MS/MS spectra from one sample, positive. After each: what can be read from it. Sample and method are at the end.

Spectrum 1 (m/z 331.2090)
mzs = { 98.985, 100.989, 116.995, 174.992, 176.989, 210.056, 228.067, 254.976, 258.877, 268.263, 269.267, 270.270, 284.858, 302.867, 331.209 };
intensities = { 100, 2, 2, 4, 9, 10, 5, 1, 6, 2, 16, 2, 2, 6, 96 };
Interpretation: Likely formula C15H32O6 ([M+Na]+, ion C15H32NaO6+). Class: Organooxygen compounds. This ion alone may not settle the call. Retention time: 136 s.

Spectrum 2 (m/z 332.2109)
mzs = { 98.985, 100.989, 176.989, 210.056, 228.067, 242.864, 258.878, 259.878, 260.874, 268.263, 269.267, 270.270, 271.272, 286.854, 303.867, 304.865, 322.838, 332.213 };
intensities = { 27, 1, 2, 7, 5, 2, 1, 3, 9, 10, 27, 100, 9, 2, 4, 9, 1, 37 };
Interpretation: No confident match or formula. Retention time: 610 s.

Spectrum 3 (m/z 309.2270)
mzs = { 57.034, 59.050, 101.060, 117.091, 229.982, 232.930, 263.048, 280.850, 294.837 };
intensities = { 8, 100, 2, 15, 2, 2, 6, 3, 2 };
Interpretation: Likely formula C15H32O6 ([M+H]+, ion C15H33O6+). Class: Organooxygen compounds. Retention time: 226 s.
Chance of each structure for C15H32O6 [M+H]+: PPG (5), CC(O)COC(C)COC(C)COC(C)COC(C)CO 28%; CC(O)COCC(C)OC(C)COCC(C)OC(C)CO 8%; CC(O)COC(C)COCC(C)OCC(C)OCC(C)O 4%; OCCCOCCCOCCCOCCCOCCCO 3%; something else 57%
Peaks: m/z 57.034 C3H5O+; m/z 59.050 C3H7O+; m/z 117.091 C6H13O2+ (C9H20O4 lost)

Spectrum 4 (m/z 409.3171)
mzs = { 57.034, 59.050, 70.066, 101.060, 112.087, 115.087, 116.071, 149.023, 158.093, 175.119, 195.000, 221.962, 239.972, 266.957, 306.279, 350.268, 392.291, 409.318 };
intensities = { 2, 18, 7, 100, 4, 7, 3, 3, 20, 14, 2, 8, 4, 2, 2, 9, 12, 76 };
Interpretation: Likely formula C22H40N4O3 ([M+H]+, ion C22H41N4O3+). Class: Carboxylic acids and derivatives. Retention time: 547 s.
Peaks: m/z 59.050 C3H7O+; m/z 70.066 C4H8N+; m/z 101.060 C5H9O2+; m/z 115.087 C5H11N2O+; m/z 158.093 C6H12N3O2+; m/z 175.119 C6H15N4O2+; m/z 392.291 C22H38N3O3+ (NH3 lost); m/z 409.318 precursor

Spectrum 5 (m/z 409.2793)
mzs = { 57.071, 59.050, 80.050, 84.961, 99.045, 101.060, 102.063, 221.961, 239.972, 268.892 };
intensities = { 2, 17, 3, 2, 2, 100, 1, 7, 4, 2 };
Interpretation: Composition C20H41O8+; not identified further. Retention time: 398 s.
Chance of each structure for C20H40O8 [M+H]+: CC(=O)OCC(C)OCC(C)OCC(C)OCC(C)OCC(C)OCC(C)O (in silico) 11%; CC(=O)OC(C)COC(C)COC(C)COC(C)COC(C)COC(C)CO (in silico) 8%; something else 81%
Peaks: m/z 59.050 C3H7O+; m/z 101.060 C5H9O2+

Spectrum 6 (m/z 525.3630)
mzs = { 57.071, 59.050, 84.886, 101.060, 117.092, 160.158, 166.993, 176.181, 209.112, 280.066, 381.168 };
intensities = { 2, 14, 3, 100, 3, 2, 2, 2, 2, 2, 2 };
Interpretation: Composition C26H53O10+; not identified further. Retention time: 498 s.
Peaks: m/z 59.050 C3H7O+; m/z 101.060 C5H9O2+

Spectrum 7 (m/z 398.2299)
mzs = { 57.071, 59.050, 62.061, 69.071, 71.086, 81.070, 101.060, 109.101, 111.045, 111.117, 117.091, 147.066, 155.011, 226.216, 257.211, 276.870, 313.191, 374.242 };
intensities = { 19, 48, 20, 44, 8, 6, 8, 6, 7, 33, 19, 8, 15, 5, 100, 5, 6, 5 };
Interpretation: [M+H]+ of LPE 12:0, C17H36NO7P (rule-based lipid annotation). Branching and the place of the chain on the backbone are not determined. Retention time: 606 s.
Peaks: m/z 57.071 C4H9+; m/z 59.050 C3H7O+; m/z 62.061 C2H8NO+; m/z 69.071 C5H9+; m/z 71.086 C5H11+; m/z 81.070 C6H9+; m/z 101.060 C5H9O2+; m/z 109.101 C8H13+; m/z 111.045 C6H7O2+; m/z 111.117 C8H15+; m/z 117.091 C6H13O2+; m/z 147.066 C6H11O4+; m/z 155.011 C3H8O5P+

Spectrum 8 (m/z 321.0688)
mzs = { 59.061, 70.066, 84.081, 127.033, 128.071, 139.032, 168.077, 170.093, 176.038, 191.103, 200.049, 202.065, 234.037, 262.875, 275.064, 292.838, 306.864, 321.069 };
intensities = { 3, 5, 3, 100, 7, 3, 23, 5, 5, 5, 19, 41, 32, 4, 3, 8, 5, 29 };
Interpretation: Likely formula C10H16N4O4S2 ([M+H]+, ion C10H17N4O4S2+). Class: Carboxylic acids and derivatives. Retention time: 137 s.
Chance of each structure for C10H16N4O4S2 [M+H]+: Cn1cnc(SSCC(N)C(=O)O)c1CC(N)C(=O)O (in silico) 21%; something else 79%
Peaks: m/z 70.066 C4H8N+; m/z 127.033 C5H7N2S+ (C5H10N2O4S lost); m/z 128.071 C6H10NO2+ (C4H7N3O2S2 lost); m/z 168.077 C7H10N3O2+ (C3H7NO2S2 lost); m/z 170.093 C7H12N3O2+ (C3H5NO2S2 lost); m/z 176.038 C6H10NO3S+ (C4H7N3OS lost); m/z 191.103 C7H15N2O4+ (C3H2N2S2 lost); m/z 200.049 C7H10N3O2S+ (C3H7NO2S lost); m/z 202.065 C7H12N3O2S+ (C3H5NO2S lost); m/z 234.037 C7H12N3O2S2+ (C3H5NO2 lost); m/z 321.069 precursor

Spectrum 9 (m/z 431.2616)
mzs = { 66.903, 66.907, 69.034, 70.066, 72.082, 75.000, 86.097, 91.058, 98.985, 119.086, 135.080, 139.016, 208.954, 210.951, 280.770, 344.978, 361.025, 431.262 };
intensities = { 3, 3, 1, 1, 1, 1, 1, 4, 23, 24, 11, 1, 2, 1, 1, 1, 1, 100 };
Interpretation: Composition C20H40NaO8+; not identified further. This ion alone may not settle the call. Retention time: 324 s.
Peaks: m/z 119.086 C9H11+; m/z 135.080 C9H11O+; m/z 431.262 precursor

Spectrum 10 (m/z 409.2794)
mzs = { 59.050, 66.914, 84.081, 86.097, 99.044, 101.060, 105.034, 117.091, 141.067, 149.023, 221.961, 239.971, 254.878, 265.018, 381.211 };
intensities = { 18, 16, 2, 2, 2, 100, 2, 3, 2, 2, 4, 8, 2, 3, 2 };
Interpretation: Composition C20H41O8+; not identified further. Retention time: 317 s.
Chance of each structure for C20H40O8 [M+H]+: CC(=O)OCC(C)OCC(C)OCC(C)OCC(C)OCC(C)OCC(C)O (in silico) 11%; CC(=O)OC(C)COC(C)COC(C)COC(C)COC(C)COC(C)CO (in silico) 8%; something else 81%
Peaks: m/z 59.050 C3H7O+; m/z 101.060 C5H9O2+

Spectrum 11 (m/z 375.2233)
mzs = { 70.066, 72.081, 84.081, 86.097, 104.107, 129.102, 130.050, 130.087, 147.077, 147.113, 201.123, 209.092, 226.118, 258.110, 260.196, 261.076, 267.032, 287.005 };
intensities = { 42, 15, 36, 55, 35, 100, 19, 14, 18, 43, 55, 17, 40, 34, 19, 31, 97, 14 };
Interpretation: Likely formula C16H30N4O6 ([M+H]+, ion C16H31N4O6+). Class: Polypeptides. Retention time: 69 s.
Peaks: m/z 70.066 C4H8N+; m/z 72.081 C4H10N+; m/z 84.081 C5H10N+; m/z 86.097 C5H12N+; m/z 104.107 C5H14NO+; m/z 129.102 C6H13N2O+; m/z 130.050 C5H8NO3+; m/z 130.087 C6H12NO2+; m/z 147.077 C5H11N2O3+; m/z 147.113 C6H15N2O2+; m/z 201.123 C9H17N2O3+ (C7H14N2O3 lost); m/z 226.118 C10H16N3O3+ (C6H15NO3 lost); m/z 258.110 C12H18O6+•

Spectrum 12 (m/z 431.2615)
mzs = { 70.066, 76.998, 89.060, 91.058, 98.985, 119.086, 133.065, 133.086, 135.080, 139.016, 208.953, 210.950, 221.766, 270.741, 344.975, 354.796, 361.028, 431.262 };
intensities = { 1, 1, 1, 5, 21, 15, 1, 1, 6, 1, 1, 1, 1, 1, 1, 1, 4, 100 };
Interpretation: Composition C20H40NaO8+; not identified further. This ion alone may not settle the call. Retention time: 354 s.
Peaks: m/z 89.060 C4H9O2+; m/z 119.086 C9H11+; m/z 133.065 C9H9O+; m/z 135.080 C9H11O+; m/z 431.262 precursor

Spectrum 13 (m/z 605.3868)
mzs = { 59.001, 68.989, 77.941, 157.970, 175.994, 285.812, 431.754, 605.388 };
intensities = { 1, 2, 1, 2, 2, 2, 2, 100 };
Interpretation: No confident match or formula. Retention time: 592 s.

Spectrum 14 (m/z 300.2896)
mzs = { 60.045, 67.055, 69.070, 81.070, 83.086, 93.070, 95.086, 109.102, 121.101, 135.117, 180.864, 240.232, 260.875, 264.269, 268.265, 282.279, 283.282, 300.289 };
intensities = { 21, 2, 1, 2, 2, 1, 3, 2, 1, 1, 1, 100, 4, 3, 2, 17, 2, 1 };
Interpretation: Likely formula C18H37NO2 ([M+H]+, ion C18H38NO2+). Retention time: 719 s.
Peaks: m/z 60.045 C2H6NO+; m/z 240.232 C15H30NO+ (C3H8O lost); m/z 300.289 precursor

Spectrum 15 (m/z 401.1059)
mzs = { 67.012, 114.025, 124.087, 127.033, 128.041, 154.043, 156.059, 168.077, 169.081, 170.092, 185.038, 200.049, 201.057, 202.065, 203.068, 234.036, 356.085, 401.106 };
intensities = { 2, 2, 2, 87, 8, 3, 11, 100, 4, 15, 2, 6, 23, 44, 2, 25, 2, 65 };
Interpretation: Likely formula C14H20N6O4S2 ([M+H]+, ion C14H21N6O4S2+). Class: Carboxylic acids and derivatives. Retention time: 82 s.
Chance of each structure for C14H20N6O4S2 [M+H]+: ovothiol A disulfide, Cn1cnc(SSc2ncn(C)c2CC(N)C(=O)O)c1CC(N)C(=O)O 44%; Cn1cnc(CC(N)C(=O)O)c1SSc1c(CC(N)C(=O)O)ncn1C 14%; something else 42%
Peaks: m/z 127.033 C5H7N2S+; m/z 156.059 C6H10N3S+; m/z 168.077 C7H10N3O2+; m/z 170.092 C7H12N3O2+; m/z 200.049 C7H10N3O2S+; m/z 202.065 C7H12N3O2S+ (C7H9N3O2S lost); m/z 234.036 C7H12N3O2S2+ (C7H9N3O2 lost); m/z 401.106 precursor

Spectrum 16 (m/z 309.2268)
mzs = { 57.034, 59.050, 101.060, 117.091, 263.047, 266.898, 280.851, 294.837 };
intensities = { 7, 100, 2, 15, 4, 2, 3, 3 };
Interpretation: Likely formula C15H32O6 ([M+H]+, ion C15H33O6+). Retention time: 259 s.
Chance of each structure for C15H32O6 [M+H]+: PPG (5), CC(O)COC(C)COC(C)COC(C)COC(C)CO 28%; CC(O)COCC(C)OC(C)COCC(C)OC(C)CO 8%; CC(O)COC(C)COCC(C)OCC(C)OCC(C)O 4%; OCCCOCCCOCCCOCCCOCCCO 3%; something else 57%
Peaks: m/z 57.034 C3H5O+; m/z 59.050 C3H7O+; m/z 117.091 C6H13O2+ (C9H20O4 lost)

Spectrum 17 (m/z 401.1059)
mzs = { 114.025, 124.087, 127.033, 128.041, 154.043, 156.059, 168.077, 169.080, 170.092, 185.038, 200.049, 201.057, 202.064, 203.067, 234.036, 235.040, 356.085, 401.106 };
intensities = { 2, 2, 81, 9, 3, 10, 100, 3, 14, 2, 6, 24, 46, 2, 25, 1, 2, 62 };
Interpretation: Likely formula C14H20N6O4S2 ([M+H]+, ion C14H21N6O4S2+). Retention time: 108 s.
Chance of each structure for C14H20N6O4S2 [M+H]+: ovothiol A disulfide, Cn1cnc(SSc2ncn(C)c2CC(N)C(=O)O)c1CC(N)C(=O)O 44%; Cn1cnc(CC(N)C(=O)O)c1SSc1c(CC(N)C(=O)O)ncn1C 14%; something else 42%
Peaks: m/z 127.033 C5H7N2S+; m/z 156.059 C6H10N3S+; m/z 168.077 C7H10N3O2+; m/z 170.092 C7H12N3O2+; m/z 200.049 C7H10N3O2S+; m/z 202.064 C7H12N3O2S+ (C7H9N3O2S lost); m/z 234.036 C7H12N3O2S2+ (C7H9N3O2 lost); m/z 401.106 precursor

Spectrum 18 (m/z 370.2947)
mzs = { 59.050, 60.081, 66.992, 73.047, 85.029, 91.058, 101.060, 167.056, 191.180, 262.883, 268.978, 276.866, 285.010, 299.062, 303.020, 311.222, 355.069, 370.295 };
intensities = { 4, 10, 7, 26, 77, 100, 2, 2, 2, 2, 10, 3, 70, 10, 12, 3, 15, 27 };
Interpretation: Lipid: CAR 14:1 (C21H39NO4, [M+H]+). Retention time: 499 s.
Peaks: m/z 59.050 C3H7O+; m/z 60.081 C3H10N+; m/z 85.029 C4H5O2+; m/z 370.295 precursor

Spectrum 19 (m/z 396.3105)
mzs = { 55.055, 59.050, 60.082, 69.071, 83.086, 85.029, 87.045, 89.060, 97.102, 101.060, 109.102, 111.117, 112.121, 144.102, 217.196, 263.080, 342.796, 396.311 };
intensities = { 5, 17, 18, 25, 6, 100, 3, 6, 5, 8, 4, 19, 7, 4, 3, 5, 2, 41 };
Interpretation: Composition C23H42NO4+; not identified further. Class: Fatty Acyls. Retention time: 625 s.
Peaks: m/z 55.055 C4H7+; m/z 59.050 C3H7O+; m/z 60.082 C3H10N+; m/z 69.071 C5H9+; m/z 83.086 C6H11+; m/z 85.029 C4H5O2+; m/z 97.102 C7H13+; m/z 101.060 C5H9O2+; m/z 109.102 C8H13+; m/z 111.117 C8H15+; m/z 396.311 precursor

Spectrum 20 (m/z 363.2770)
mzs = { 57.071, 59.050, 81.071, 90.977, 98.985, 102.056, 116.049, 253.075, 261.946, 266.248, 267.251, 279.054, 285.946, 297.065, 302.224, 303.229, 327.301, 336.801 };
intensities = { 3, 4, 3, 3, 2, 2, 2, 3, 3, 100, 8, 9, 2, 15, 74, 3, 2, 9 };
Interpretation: No annotation. Retention time: 535 s.

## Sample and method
Sample origin: Bathymodiolus puteoserpentis
Instrument: Q Exactive
Preparation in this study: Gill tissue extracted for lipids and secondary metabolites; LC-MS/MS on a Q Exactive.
Run details: material: gill tissue
Title: Bathymodiolus comp
Tags: metabolomics
MassIVE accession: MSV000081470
